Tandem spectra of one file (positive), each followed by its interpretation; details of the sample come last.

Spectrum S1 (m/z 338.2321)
    (201.1634,100) (C15H21+)
    (145.1010,71) (C11H13+)
    (119.0856,67) (C9H11+)
    (261.1848,52) (C17H25O2+)
    (95.0860,42) (C7H11+)
    (159.1167,38) (C12H15+)
    (67.0549,37) (C5H7+)
    (81.0704,35) (C6H9+)
    (219.1739,33) (C15H23O+)
    (131.0856,31) (C10H11+)
    (105.0701,31) (C8H9+)
    (69.0705,28) (C5H9+)
    (121.1013,23) (C9H13+)
    (107.0858,19) (C8H11+)
    (55.0551,19) (C4H7+)
    (147.1167,16) (C11H15+)
    (93.0702,14) (C7H9+)
    (109.1014,13) (C8H13+)
Call: Ion C19H32NO4+, likely [M+NH4]+ of C19H28O4; structure open. Confidence 0.98. Collision energy 27.5.

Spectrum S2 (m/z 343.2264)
    (145.1011,100) (C11H13+)
    (343.2264,99) (precursor)
    (105.0702,99) (C8H9+)
    (95.0860,98) (C7H11+)
    (93.0704,82) (C7H9+)
    (95.0496,74) (C6H7O+)
    (163.1116,74) (C11H15O+)
    (107.0858,65) (C8H11+)
    (151.0753,57) (C9H11O2+)
    (91.0547,47) (C7H7+)
    (119.0856,41) (C9H11+)
    (117.0701,39) (C9H9+)
    (81.0705,35) (C6H9+)
    (67.0550,32) (C5H7+)
    (221.1531,31)
    (135.0802,31) (C9H11O+)
    (123.0806,30) (C8H11O+)
    (79.0549,29) (C6H7+)
Call: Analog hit: Tibolone | C#CC1(O)CCC2C3C(C)CC4=C(CCC(=O)C4)C3CCC21C | [M+H]+ | delta +30.0106 | +CH2O. Likely C22H30O3, observed as [M+H]+. Treat the relationship as a lead only. Collision energy 27.5.

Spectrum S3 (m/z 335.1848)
    (215.1428,100) (C15H19O+)
    (145.1010,43) (C11H13+)
    (293.1746,35) (C17H25O4+)
    (335.1846,34) (precursor)
    (233.1533,33) (C15H21O2+)
    (187.1480,31) (C14H19+)
    (131.0856,27) (C10H11+)
    (173.0960,26) (C12H13O+)
    (159.0804,20) (C11H11O+)
    (173.1323,20) (C13H17+)
    (155.0853,19) (C12H11+)
    (119.0857,18) (C9H11+)
    (105.0702,18) (C8H9+)
    (159.1166,16) (C12H15+)
    (143.0854,16) (C11H11+)
    (275.1639,14) (C17H23O3+)
    (197.1322,14) (C15H17+)
    (81.0705,13) (C6H9+)
Call: Composition C19H27O5+; not identified further. Confidence 1.00. Collision energy 27.5.

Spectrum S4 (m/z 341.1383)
    (137.0597,100) (C8H9O2+)
    (291.1013,61) (C19H15O3+)
    (271.0963,51) (C16H15O4+)
    (323.1276,36) (C20H19O4+)
    (187.0753,31) (C12H11O2+)
    (270.0882,30) (C16H14O4+•)
    (248.0835,27) (C17H12O2+•)
    (341.1375,26) (precursor)
    (211.0751,25) (C14H11O2+)
    (175.0755,21) (C11H11O2+)
    (263.1066,21) (C18H15O2+)
    (227.0702,20) (C14H11O3+)
    (239.0703,17) (C15H11O3+)
    (231.0801,17) (C17H11O+)
    (240.0779,16) (C15H12O3+•)
    (255.0651,15) (C15H11O4+)
    (203.0858,14) (C16H11+)
    (276.0779,14) (C18H12O3+•)
Call: Composition C20H21O5+; not identified further. Confidence 1.00. Collision energy 27.5.

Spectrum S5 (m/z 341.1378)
    (285.0754,100) (C16H13O5+)
    (165.0182,90) (C8H5O4+)
    (183.0287,73) (C8H7O5+)
    (341.1381,8) (precursor)
    (141.0181,7)
    (205.0862,3)
    (55.0186,3)
    (191.0337,3) (C10H7O4+)
    (286.0786,3)
    (107.0494,2) (C7H7O+)
    (299.0914,2)
    (137.0236,2)
    (166.0217,2)
    (121.0644,2) (C8H9O+)
    (179.0340,1) (C9H7O4+)
    (97.0286,1)
    (81.0341,1)
    (68.9978,1)
Call: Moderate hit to 8-Prenylnaringenin, CC(C)=CCc1c(O)cc(O)c2c1OC(c1ccc(O)cc1)CC2=O; C20H20O5 as [M+H]+. The formula is firmer than the structure. Ambiguous: 6-Prenylnaringenin (CC(C)=CCc1c(O)cc2c(c1O)C(=O)CC(c1ccc(O)cc1)O2) fits too. Collision energy 27.5.

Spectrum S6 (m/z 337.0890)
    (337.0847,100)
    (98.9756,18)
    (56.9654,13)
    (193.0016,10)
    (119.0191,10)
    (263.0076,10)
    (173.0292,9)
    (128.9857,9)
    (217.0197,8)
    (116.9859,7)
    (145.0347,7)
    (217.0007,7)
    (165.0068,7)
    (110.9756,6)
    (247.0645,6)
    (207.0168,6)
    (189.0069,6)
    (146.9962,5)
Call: Unassigned. Collision energy 27.5.

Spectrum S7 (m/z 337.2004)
    (175.1480,100) (C13H19+)
    (119.0857,54) (C9H11+)
    (133.1012,51) (C10H13+)
    (147.1165,17) (C11H15+)
    (105.0702,11) (C8H9+)
    (85.0289,10) (C4H5O2+)
    (69.0706,10) (C5H9+)
    (145.1009,9) (C11H13+)
    (337.2026,9) (precursor)
    (86.0968,8)
    (173.1325,8) (C13H17+)
    (91.0547,6) (C7H7+)
    (319.1911,6) (C19H27O4+)
    (95.0859,6) (C7H11+)
    (177.1629,6) (C13H21+)
    (131.0856,5) (C10H11+)
    (134.1086,5)
    (81.0705,5) (C6H9+)
Call: Composition C19H29O5+; not identified further. Confidence 1.00. Collision energy 27.5.

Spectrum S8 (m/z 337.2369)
    (107.0858,100) (C8H11+)
    (81.0705,94) (C6H9+)
    (109.1015,59) (C8H13+)
    (67.0550,58) (C5H7+)
    (135.0804,54) (C9H11O+)
    (125.0962,47) (C8H13O+)
    (337.2369,45) (precursor)
    (95.0861,42) (C7H11+)
    (79.0549,41) (C6H7+)
    (199.0962,38) (C10H15O4+)
    (93.0703,36) (C7H9+)
    (153.0910,34) (C9H13O2+)
    (69.0706,31) (C5H9+)
    (97.1017,31) (C7H13+)
    (55.0551,30) (C4H7+)
    (105.0702,30) (C8H9+)
    (91.0548,25) (C7H7+)
    (123.1167,22) (C9H15+)
Call: Level 4: C20H33O4+. Collision energy 27.5.

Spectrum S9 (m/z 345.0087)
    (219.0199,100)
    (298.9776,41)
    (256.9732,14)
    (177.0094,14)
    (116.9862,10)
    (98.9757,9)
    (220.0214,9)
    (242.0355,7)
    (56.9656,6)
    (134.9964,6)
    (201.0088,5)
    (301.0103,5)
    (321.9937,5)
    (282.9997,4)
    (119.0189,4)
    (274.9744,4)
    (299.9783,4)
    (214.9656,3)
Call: Not annotated. Collision energy 27.5.

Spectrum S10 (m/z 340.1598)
    (85.0289,100) (C4H5O2+)
    (127.0390,85) (C6H7O3+)
    (105.0185,80) (C3H5O4+)
    (178.0580,57)
    (87.0081,48) (C3H3O3+)
    (97.0289,46) (C5H5O2+)
    (69.0342,45) (C4H5O+)
    (107.0494,44) (C7H7O+)
    (177.0543,38) (C10H9O3+)
    (145.0495,36) (C6H9O4+)
    (81.0340,32) (C5H5O+)
    (109.0285,29) (C6H5O2+)
    (146.0317,26)
    (145.0286,26) (C9H5O2+)
    (70.0658,21)
    (231.0492,20)
    (99.0445,19) (C5H7O2+)
    (117.0335,12) (C8H5O+)
Call: Composition C13H26NO9+; not identified further. Confidence 1.00. Collision energy 27.5.

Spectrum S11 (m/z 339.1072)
    (177.0545,100) (C10H9O3+)
    (145.0283,52) (C9H5O2+)
    (117.0337,23) (C8H5O+)
    (127.0390,15) (C6H7O3+)
    (69.0342,11) (C4H5O+)
    (99.0445,9) (C5H7O2+)
    (81.0341,9) (C5H5O+)
    (109.0287,8) (C6H5O2+)
    (149.0597,8) (C9H9O2+)
    (89.0391,7) (C7H5+)
    (321.0964,6) (C16H17O7+)
    (97.0289,6) (C5H5O2+)
    (85.0290,3)
    (55.0186,2)
    (81.0704,2)
    (195.0651,2)
    (91.0547,2)
    (134.0361,2)
Call: Composition C16H19O8+; not identified further. Confidence 1.00. Collision energy 27.5.

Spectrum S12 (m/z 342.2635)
    (203.1275,100) (C10H19O4+)
    (107.0858,98) (C8H11+)
    (125.0962,84) (C8H13O+)
    (97.1016,72) (C7H13+)
    (55.0550,62) (C4H7+)
    (275.2004,56) (C18H27O2+)
    (69.0706,45) (C5H9+)
    (83.0861,41) (C6H11+)
    (79.0548,37) (C6H7+)
    (93.0704,35) (C7H9+)
    (105.0701,31) (C8H9+)
    (81.0704,30) (C6H9+)
    (67.0549,28) (C5H7+)
    (91.0548,22) (C7H7+)
    (135.0802,21) (C9H11O+)
    (145.1009,20) (C11H13+)
    (289.2166,19) (C19H29O2+)
    (257.1902,19) (C18H25O+)
Call: Ion C19H36NO4+, likely [M+NH4]+ of C19H32O4; structure open. Confidence 0.95. Collision energy 27.5.

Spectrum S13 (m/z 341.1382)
    (137.0597,100) (C8H9O2+)
    (291.1012,49) (C19H15O3+)
    (271.0962,40) (C16H15O4+)
    (323.1278,32) (C20H19O4+)
    (187.0751,28) (C12H11O2+)
    (270.0883,25) (C16H14O4+•)
    (341.1385,21) (precursor)
    (248.0831,20) (C17H12O2+•)
    (175.0752,17) (C11H11O2+)
    (211.0747,16) (C14H11O2+)
    (263.1065,15) (C18H15O2+)
    (227.0699,15) (C14H11O3+)
    (157.0649,15) (C11H9O+)
    (283.0966,14) (C17H15O4+)
    (239.0702,14) (C15H11O3+)
    (203.0853,13) (C16H11+)
    (231.0803,12) (C17H11O+)
    (217.0854,12) (C13H13O3+)
Call: Composition C20H21O5+; not identified further. Confidence 1.00. Collision energy 27.5.

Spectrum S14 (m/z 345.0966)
    (327.0858,100) (C18H15O6+)
    (345.0965,54) (precursor)
    (193.0494,22) (C10H9O4+)
    (137.0232,7) (C7H5O3+)
    (315.0494,5) (C16H11O7+)
    (328.0890,4)
    (69.0335,4)
    (259.0603,4)
    (313.1062,2)
    (79.0548,2)
    (123.0441,2)
    (151.0385,2)
    (107.0490,2)
    (165.0539,2)
    (135.0431,1)
    (284.0671,1)
    (299.0903,1)
    (309.0756,1)
Call: Ion C18H17O7+, likely [M+H]+ of C18H16O7; structure open. Confidence 0.98. Collision energy 27.5.

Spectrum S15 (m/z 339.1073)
    (177.0544,100) (C10H9O3+)
    (145.0282,48) (C9H5O2+)
    (117.0336,17) (C8H5O+)
    (149.0596,7) (C9H9O2+)
    (89.0390,5) (C7H5+)
    (97.0288,5) (C5H5O2+)
    (191.0815,4)
    (207.0648,4)
    (81.0341,2)
    (175.0386,2)
    (321.0990,2)
    (69.0342,2)
    (91.0546,2)
    (135.0440,2)
    (147.0437,2)
    (205.0968,2)
    (85.0287,1)
    (109.0286,1)
Call: Composition C16H19O8+; not identified further. Class: Cinnamic acids and derivatives. Confidence 1.00. Collision energy 27.5.

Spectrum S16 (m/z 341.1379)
    (183.0287,100) (C8H7O5+)
    (165.0182,82) (C8H5O4+)
    (285.0753,75) (C16H13O5+)
    (141.0179,8)
    (341.1375,8) (precursor)
    (147.0440,7) (C9H7O2+)
    (137.0228,5)
    (191.0337,5) (C10H7O4+)
    (55.0185,4)
    (69.0705,3)
    (107.0494,3) (C7H7O+)
    (121.0649,3) (C8H9O+)
    (151.0393,3)
    (95.0496,3)
    (119.0490,2)
    (79.0547,2)
    (91.0544,2)
    (105.0702,2)
Call: Level 3: C20H20O5 | [M+H]+ | 8-Prenylnaringenin or isomer | CC(C)=CCc1c(O)cc(O)c2c1OC(c1ccc(O)cc1)CC2=O. Collision energy 27.5.

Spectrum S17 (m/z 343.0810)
    (343.0809,100) (precursor)
    (297.0754,20) (C17H13O5+)
    (314.0781,10) (C17H14O6+•)
    (325.0705,9) (C18H13O6+)
    (300.0626,8) (C16H12O6+•)
    (313.0702,7) (C17H13O6+)
    (181.0494,6) (C9H9O4+)
    (137.0235,4) (C7H5O3+)
    (310.0463,4)
    (179.0337,3) (C9H7O4+)
    (299.0551,3) (C16H11O6+)
    (209.0445,2) (C10H9O5+)
    (135.0439,2) (C8H7O2+)
    (163.0389,2) (C9H7O3+)
    (67.0549,2) (C5H7+)
    (161.0234,2) (C9H5O3+)
    (311.0902,2)
    (95.0494,1) (C6H7O+)
Call: Ion C18H15O7+, likely [M+H]+ of C18H14O7; structure open. Confidence 0.91. Collision energy 27.5.

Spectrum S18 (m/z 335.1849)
    (215.1429,100) (C15H19O+)
    (145.1010,78) (C11H13+)
    (233.1534,74) (C15H21O2+)
    (187.1478,47) (C14H19+)
    (81.0704,45) (C6H9+)
    (67.0551,38) (C5H7+)
    (95.0860,36) (C7H11+)
    (105.0703,34) (C8H9+)
    (107.0861,34) (C8H11+)
    (109.1014,34) (C8H13+)
    (131.0855,31) (C10H11+)
    (93.0702,27) (C7H9+)
    (133.1010,27) (C10H13+)
    (91.0547,23) (C7H7+)
    (205.1591,23) (C14H21O+)
    (121.1014,21) (C9H13+)
    (79.0549,21) (C6H7+)
    (159.1168,19) (C12H15+)
Call: Composition C19H27O5+; not identified further. Confidence 1.00. Collision energy 27.5.

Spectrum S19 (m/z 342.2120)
    (163.1328,100) (C8H19O3+)
    (70.0658,58)
    (89.0602,46) (C4H9O2+)
    (107.0706,45) (C4H11O3+)
    (101.0963,21) (C6H13O+)
    (57.0707,19) (C4H9+)
    (86.0971,17)
    (85.0290,16) (C4H5O2+)
    (183.1494,12)
    (55.0550,11) (C4H7+)
    (229.1540,11)
    (195.1134,10)
    (130.0867,8)
    (83.0863,7) (C6H11+)
    (211.1446,7)
    (180.0661,6) (C9H10NO3+)
    (69.0344,6) (C4H5O+)
    (72.0816,6)
Call: Composition C14H32NO8+; not identified further. Class: Organooxygen compounds. Confidence 1.00. Collision energy 27.5.

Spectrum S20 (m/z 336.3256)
    (81.0704,100) (C6H9+)
    (95.0860,95) (C7H11+)
    (67.0550,93) (C5H7+)
    (69.0706,74) (C5H9+)
    (55.0550,53) (C4H7+)
    (83.0861,49) (C6H11+)
    (319.2992,45) (C22H39O+)
    (109.1013,43) (C8H13+)
    (93.0703,39) (C7H9+)
    (79.0548,30) (C6H7+)
    (97.1016,27) (C7H13+)
    (301.2886,24) (C22H37+)
    (336.3250,24) (precursor)
    (121.1016,23) (C9H13+)
    (123.1169,21) (C9H15+)
    (107.0859,21) (C8H11+)
    (57.0706,20) (C4H9+)
    (91.0547,19) (C7H7+)
Call: Composition C22H42NO+; not identified further. Confidence 0.99. Collision energy 27.5.

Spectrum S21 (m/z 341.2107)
    (151.0753,100) (C9H11O2+)
    (341.2104,56) (precursor)
    (95.0859,20) (C7H11+)
    (93.0704,18) (C7H9+)
    (283.1696,17)
    (85.0654,17)
    (189.0906,16) (C12H13O2+)
    (229.1229,16) (C15H17O2+)
    (81.0704,15) (C6H9+)
    (145.1012,14) (C11H13+)
    (133.1012,14) (C10H13+)
    (191.1064,12) (C12H15O2+)
    (323.1998,12) (C22H27O2+)
    (69.9360,11)
    (67.0548,11)
    (215.1065,11) (C14H15O2+)
    (201.0909,11) (C13H13O2+)
    (119.0854,10) (C9H11+)
Call: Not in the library, but it fragments like 17alpha-Ethinylestradiol-3-methylether (C#CC1(O)CCC2C3CCc4cc(OC)ccc4C3CCC21C) offset by +30.0106 = +CH2O. So [M+H]+ of C22H28O3. The scaffold is a hypothesis. Collision energy 27.5.

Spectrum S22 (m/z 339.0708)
    (163.0388,100) (C9H7O3+)
    (177.0545,34) (C10H9O3+)
    (135.0440,19) (C8H7O2+)
    (339.0704,18) (precursor)
    (233.0443,16) (C12H9O5+)
    (145.0281,16) (C9H5O2+)
    (139.0389,14) (C7H7O3+)
    (205.0492,14) (C11H9O4+)
    (203.0337,10) (C11H7O4+)
    (155.0338,9) (C7H7O4+)
    (251.0551,8) (C12H11O6+)
    (117.0338,7) (C8H5O+)
    (295.0449,7) (C13H11O8+)
    (215.0338,6) (C12H7O4+)
    (89.0390,6) (C7H5+)
    (321.0598,5) (C15H13O8+)
    (187.0387,5) (C11H7O3+)
    (231.0281,4)
Call: Ion C15H15O9+, likely [M+H]+ of C15H14O9; structure open. Confidence 0.91. Collision energy 27.5.

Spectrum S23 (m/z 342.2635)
    (67.0549,100) (C5H7+)
    (81.0705,90) (C6H9+)
    (105.0701,82) (C8H9+)
    (151.0754,79) (C9H11O2+)
    (319.2119,77)
    (93.0704,72) (C7H9+)
    (107.0859,63) (C8H11+)
    (79.0547,57) (C6H7+)
    (109.1014,53) (C8H13+)
    (69.0705,51) (C5H9+)
    (55.0550,50) (C4H7+)
    (95.0859,50) (C7H11+)
    (91.0548,50) (C7H7+)
    (337.2207,49)
    (135.1164,46) (C10H15+)
    (133.1007,34) (C10H13+)
    (145.1012,33) (C11H13+)
    (230.2485,33) (C14H32NO+)
Call: Composition C19H36NO4+; not identified further. Confidence 0.99. Collision energy 27.5.

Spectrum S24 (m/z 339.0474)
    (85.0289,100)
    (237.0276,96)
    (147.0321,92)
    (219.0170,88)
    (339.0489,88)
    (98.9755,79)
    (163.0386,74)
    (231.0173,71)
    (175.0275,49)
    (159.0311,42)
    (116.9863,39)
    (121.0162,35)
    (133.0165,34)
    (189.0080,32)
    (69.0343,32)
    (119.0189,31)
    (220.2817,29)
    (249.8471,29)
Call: No annotation. Collision energy 27.5.

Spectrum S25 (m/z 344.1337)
    (147.0440,100) (C9H7O2+)
    (165.0546,54) (C9H9O3+)
    (119.0493,15) (C8H7O+)
    (85.0290,15) (C4H5O2+)
    (91.0545,4)
    (145.0493,4)
    (69.0343,3)
    (97.0291,3)
    (127.0391,3)
    (123.0443,2)
    (148.0475,2)
    (109.0287,2)
    (81.0341,1)
    (70.0658,1)
    (180.0867,1)
    (61.0293,1)
    (91.0395,1)
    (57.0342,1)
Call: Ion C15H22NO8+, likely [M+NH4]+ of C15H18O8; structure open. Confidence 1.00. Collision energy 27.5.
Structure candidates for C15H18O8 [M+NH4]+, most likely first: O=C(O)C=Cc1ccc(OC2OC(CO)C(O)C(O)C2O)cc1: 30% | Coumaroyl Hexoside, O=C(C=Cc1ccc(O)cc1)OC1OC(CO)C(O)C(O)C1O: 8% | O=C(O)C=Cc1ccccc1OC1OC(CO)C(O)C(O)C1O: 5% | something else: 57%

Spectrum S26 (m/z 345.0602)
    (345.0596,100) (precursor)
    (299.0546,98) (C16H11O6+)
    (253.0492,46) (C15H9O4+)
    (281.0440,26) (C16H9O5+)
    (153.0181,18) (C7H5O4+)
    (271.0596,16) (C15H11O5+)
    (329.0648,13)
    (330.0734,7)
    (282.0516,7)
    (225.0544,7) (C14H9O3+)
    (327.0495,7) (C17H11O7+)
    (315.0498,5) (C16H11O7+)
    (215.0333,5) (C12H7O4+)
    (197.0594,5) (C13H9O2+)
    (147.0435,4) (C9H7O2+)
    (191.0337,4) (C10H7O4+)
    (229.0499,4)
    (243.0658,4)
Call: Composition C17H13O8+; not identified further. Confidence 1.00. Collision energy 27.5.

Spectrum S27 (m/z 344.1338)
    (182.0810,100) (C9H12NO3+)
    (136.0756,80) (C8H10NO+)
    (119.0492,40) (C8H7O+)
    (85.0289,22) (C4H5O2+)
    (91.0547,16) (C7H7+)
    (165.0544,9) (C9H9O3+)
    (97.0288,9) (C5H5O2+)
    (69.0341,8) (C4H5O+)
    (145.0493,4)
    (139.0387,4)
    (123.0443,4)
    (61.0292,4)
    (224.0920,4)
    (81.0341,3)
    (147.0437,3)
    (127.0391,3)
    (56.9656,3)
    (98.9756,3)
Call: Composition C15H22NO8+; not identified further. Confidence 1.00. Collision energy 27.5.

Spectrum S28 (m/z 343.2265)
    (151.0752,100) (C9H11O2+)
    (191.1063,37) (C12H15O2+)
    (123.0804,12) (C8H11O+)
    (95.0861,10) (C7H11+)
    (105.0702,10) (C8H9+)
    (343.2267,10) (precursor)
    (93.0703,9) (C7H9+)
    (325.2167,6) (C22H29O2+)
    (81.0705,5) (C6H9+)
    (119.0855,5) (C9H11+)
    (189.0908,5) (C12H13O2+)
    (161.1326,5) (C12H17+)
    (135.0801,5) (C9H11O+)
    (177.0911,5) (C11H13O2+)
    (145.1010,5) (C11H13+)
    (203.1063,5) (C13H15O2+)
    (67.0549,4) (C5H7+)
    (121.1012,4) (C9H13+)
Call: Composition C22H31O3+; not identified further. Confidence 1.00. Collision energy 27.5.

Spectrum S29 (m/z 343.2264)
    (105.0702,100) (C8H9+)
    (145.1011,96) (C11H13+)
    (95.0859,93) (C7H11+)
    (343.2263,84) (precursor)
    (93.0703,73) (C7H9+)
    (163.1115,72) (C11H15O+)
    (95.0496,62) (C6H7O+)
    (107.0858,60) (C8H11+)
    (151.0752,48) (C9H11O2+)
    (81.0705,41) (C6H9+)
    (91.0546,38) (C7H7+)
    (119.0857,34) (C9H11+)
    (117.0701,34) (C9H9+)
    (221.1535,33) (C14H21O2+)
    (67.0549,32) (C5H7+)
    (79.0549,30) (C6H7+)
    (135.0803,30) (C9H11O+)
    (123.0806,29) (C8H11O+)
Call: Composition C22H31O3+; not identified further. Confidence 1.00. Collision energy 27.5.

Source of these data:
Organism listed for the study: Cyperus rotundus
Acquired on: Q Exactive
Title: Reference metabolome of Cyperus rotundus, several tissues, redundant spectra removed
